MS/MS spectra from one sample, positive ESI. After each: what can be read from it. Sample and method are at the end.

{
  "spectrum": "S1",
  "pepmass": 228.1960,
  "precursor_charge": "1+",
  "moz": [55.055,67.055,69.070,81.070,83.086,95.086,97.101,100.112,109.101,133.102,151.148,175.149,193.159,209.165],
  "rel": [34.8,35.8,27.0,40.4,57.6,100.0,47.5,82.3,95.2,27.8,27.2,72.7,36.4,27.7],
  "label": ["C4H7+ (C9H19NO2 lost)","C5H7+ (C8H19NO2 lost)","C5H9+ (C8H17NO2 lost)","C6H9+ (C7H17NO2 lost)","C6H11+ (C7H15NO2 lost)","C7H11+ (C6H15NO2 lost)","C7H13+ (C6H13NO2 lost)","C6H14N+ (C7H12O2 lost)","C8H13+ (C5H13NO2 lost)","C10H13+ (C3H13NO2 lost)","C11H19+ (C2H7NO2 lost)","C13H19+ (2 H2O + NH3 lost)","C13H21O+ (H2O + NH3 lost)",""]
}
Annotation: The ion is C13H26NO2+. (p = 1.00). It comes off at 4.7 min.

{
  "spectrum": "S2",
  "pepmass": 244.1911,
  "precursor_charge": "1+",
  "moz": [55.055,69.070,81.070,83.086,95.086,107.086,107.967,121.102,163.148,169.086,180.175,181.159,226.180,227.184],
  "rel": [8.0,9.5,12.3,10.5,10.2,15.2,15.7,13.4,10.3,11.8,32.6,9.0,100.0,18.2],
  "label": ["C4H7+ (C9H19NO3 lost)","C5H9+ (C8H17NO3 lost)","C6H9+ (C7H17NO3 lost)","C6H11+ (C7H15NO3 lost)","C7H11+ (C6H15NO3 lost)","C8H11+ (C5H15NO3 lost)","","C9H13+ (C4H13NO3 lost)","C12H19+ (CH7NO3 lost)","","C12H22N+ (CH2O2 + H2O lost)","C12H21O+ (CH5NO2 lost)","C13H24NO2+ (H2O lost)",""]
}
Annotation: C13H26NO3+; most likely C13H25NO3 as [M+H]+. No structure assigned. Likely class: Fatty Acyls. (p = 0.95). It comes off at 4.8 min.
Structure candidates for C13H25NO3 [M+H]+, most likely first: 13-amino-13-oxotridecanoic acid, NC(=O)CCCCCCCCCCCC(=O)O (in silico), p=13%; N-Undecanoylglycine, CCCCCCCCCCC(=O)NCC(=O)O, p=5%; other, p=82%

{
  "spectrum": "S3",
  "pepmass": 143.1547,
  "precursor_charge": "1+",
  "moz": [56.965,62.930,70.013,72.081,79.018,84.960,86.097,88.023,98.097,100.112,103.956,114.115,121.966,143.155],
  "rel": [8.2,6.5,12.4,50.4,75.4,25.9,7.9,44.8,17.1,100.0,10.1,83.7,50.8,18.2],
  "label": ["","","","C4H10N+ (C4H9N lost)","","","C5H12N+ (C3H7N lost)","","C6H12N+ (C2H7N lost)","C6H14N+ (C2H5N lost)","","","","C8H19N2+ (precursor)"]
}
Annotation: The ion is C8H19N2+. (p = 0.90). It comes off at 4.9 min.

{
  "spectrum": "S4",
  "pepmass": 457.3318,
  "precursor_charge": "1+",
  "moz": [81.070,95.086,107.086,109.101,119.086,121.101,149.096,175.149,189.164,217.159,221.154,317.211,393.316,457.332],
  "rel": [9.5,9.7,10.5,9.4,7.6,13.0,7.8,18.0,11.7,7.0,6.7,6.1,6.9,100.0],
  "label": ["C6H9+","C7H11+","C8H11+","C8H13+","C9H11+","C9H13+","C10H13O+","C13H19+","C14H21+","C15H21O+","C14H21O2+","C20H29O3+ (C9H16O lost)","C28H41O+ (CH2O2 + H2O lost)","C29H45O4+ (precursor)"]
}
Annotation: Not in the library, but it fragments like enoxolone (CC1(C(=O)O)CCC2(C)CCC3(C)C(=CC(=O)C4C5(C)CCC(O)C(C)(C)C5CCC43C)C2C1) offset by -14.0157 = -CH2. (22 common, 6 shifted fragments) Ion C29H45O4+, neutral C29H44O4. Treat the relationship as a lead only. It comes off at 5.4 min.

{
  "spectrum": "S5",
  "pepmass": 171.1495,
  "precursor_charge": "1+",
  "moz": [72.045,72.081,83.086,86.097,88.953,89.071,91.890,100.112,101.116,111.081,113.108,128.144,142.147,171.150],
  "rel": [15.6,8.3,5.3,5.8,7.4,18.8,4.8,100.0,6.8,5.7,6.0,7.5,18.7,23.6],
  "label": ["C3H6NO+ (C6H13N lost)","C4H10N+ (C5H9NO lost)","C6H11+ (C3H8N2O lost)","C5H12N+ (C4H7NO lost)","","C3H9N2O+ (C6H10 lost)","","C6H14N+ (C3H5NO lost)","","C7H11O+ (C2H8N2 lost)","C6H13N2+ (C3H6O lost)","C8H18N+ (HNCO lost)","","C9H19N2O+ (precursor)"]
}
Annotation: C9H19N2O+; most likely C9H18N2O as [M+H]+. No structure assigned. (p = 0.91). It comes off at 5.7 min.
Structure candidates for C9H18N2O [M+H]+, most likely first: 3-amino-N-cyclohexylpropanamide, NCCC(=O)NC1CCCCC1, p=4%; 1-Cyclohexyl-3-ethylurea, CCNC(=O)NC1CCCCC1, p=4%; 2-amino-N-cyclohexylpropanamide, CC(N)C(=O)NC1CCCCC1, p=3%; other, p=89%

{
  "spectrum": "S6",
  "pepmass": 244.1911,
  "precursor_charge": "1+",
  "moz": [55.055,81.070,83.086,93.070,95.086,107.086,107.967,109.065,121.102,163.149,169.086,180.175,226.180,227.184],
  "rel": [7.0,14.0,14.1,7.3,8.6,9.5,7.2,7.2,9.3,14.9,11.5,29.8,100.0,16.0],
  "label": ["C4H7+ (C9H19NO3 lost)","C6H9+ (C7H17NO3 lost)","C6H11+ (C7H15NO3 lost)","C7H9+ (C6H17NO3 lost)","C7H11+ (C6H15NO3 lost)","C8H11+ (C5H15NO3 lost)","","C7H9O+ (C6H17NO2 lost)","C9H13+ (C4H13NO3 lost)","C12H19+ (CH7NO3 lost)","","C12H22N+ (CH2O2 + H2O lost)","C13H24NO2+ (H2O lost)",""]
}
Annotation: C13H26NO3+; most likely C13H25NO3 as [M+H]+. No structure assigned. Likely class: Fatty Acyls. (p = 0.94). It comes off at 5.7 min.
Structure candidates for C13H25NO3 [M+H]+, most likely first: 13-amino-13-oxotridecanoic acid, NC(=O)CCCCCCCCCCCC(=O)O (in silico), p=21%; other, p=79%

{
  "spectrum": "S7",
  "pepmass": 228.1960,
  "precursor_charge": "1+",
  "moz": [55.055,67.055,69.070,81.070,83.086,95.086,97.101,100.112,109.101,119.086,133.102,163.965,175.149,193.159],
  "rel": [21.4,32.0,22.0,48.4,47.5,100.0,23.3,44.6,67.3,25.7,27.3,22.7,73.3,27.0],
  "label": ["C4H7+ (C9H19NO2 lost)","C5H7+ (C8H19NO2 lost)","C5H9+ (C8H17NO2 lost)","C6H9+ (C7H17NO2 lost)","C6H11+ (C7H15NO2 lost)","C7H11+ (C6H15NO2 lost)","C7H13+ (C6H13NO2 lost)","C6H14N+ (C7H12O2 lost)","C8H13+ (C5H13NO2 lost)","C9H11+ (C4H15NO2 lost)","C10H13+ (C3H13NO2 lost)","","C13H19+ (2 H2O + NH3 lost)","C13H21O+ (H2O + NH3 lost)"]
}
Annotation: The ion is C13H26NO2+. Likely class: Fatty Acyls. (p = 1.00). It comes off at 5.7 min.

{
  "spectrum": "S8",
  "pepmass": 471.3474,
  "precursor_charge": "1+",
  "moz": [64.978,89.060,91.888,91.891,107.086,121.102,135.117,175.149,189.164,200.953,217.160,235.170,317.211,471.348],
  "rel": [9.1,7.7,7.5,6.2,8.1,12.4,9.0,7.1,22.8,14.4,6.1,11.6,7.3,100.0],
  "label": ["","","","","C8H11+","C9H13+","C10H15+","C13H19+","C14H21+","","C15H21O+","C15H23O2+","","C30H47O4+ (precursor)"]
}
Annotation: enoxolone, CC1(C(=O)O)CCC2(C)CCC3(C)C(=CC(=O)C4C5(C)CCC(O)C(C)(C)C5CCC43C)C2C1 or a close isomer (C30H46O4, [M+H]+). (p = 0.91). It comes off at 5.8 min.
Structure candidates for C30H46O4 [M+H]+, most likely first: enoxolone, CC1(C(=O)O)CCC2(C)CCC3(C)C(=CC(=O)C4C5(C)CCC(O)C(C)(C)C5CCC43C)C2C1, p=47%; CC1(C(=O)O)CCC2(C)CCC3(C)C(C(=O)C=C4C5(C)CCC(O)C(C)(C)C5CCC43C)C2C1, p=12%; COC(=O)C1CCC2(C)CCC3(C)C(=CC(=O)C4C5(C)CCC(O)C(C)(C)C5CCC43C)C2C1, p=9%; COC(=O)C1(C)CCC2(C)CCC3(C)C(=CC(=O)C4C5(C)CCC(O)C(C)C5CCC43C)C2C1, p=5%; CC1(OC=O)CCC2(C)CCC3(C)C(=CC(=O)C4C5(C)CCC(O)C(C)(C)C5CCC43C)C2C1, p=4%; other, p=23%

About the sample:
Organism or sample type: Homo sapiens
Acquired on: Q Exactive
Preparation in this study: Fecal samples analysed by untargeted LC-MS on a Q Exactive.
Clinical group: inflammatory bowel disease
Material: feces
Dataset: IBD Stool Samples Metabolomics
MassIVE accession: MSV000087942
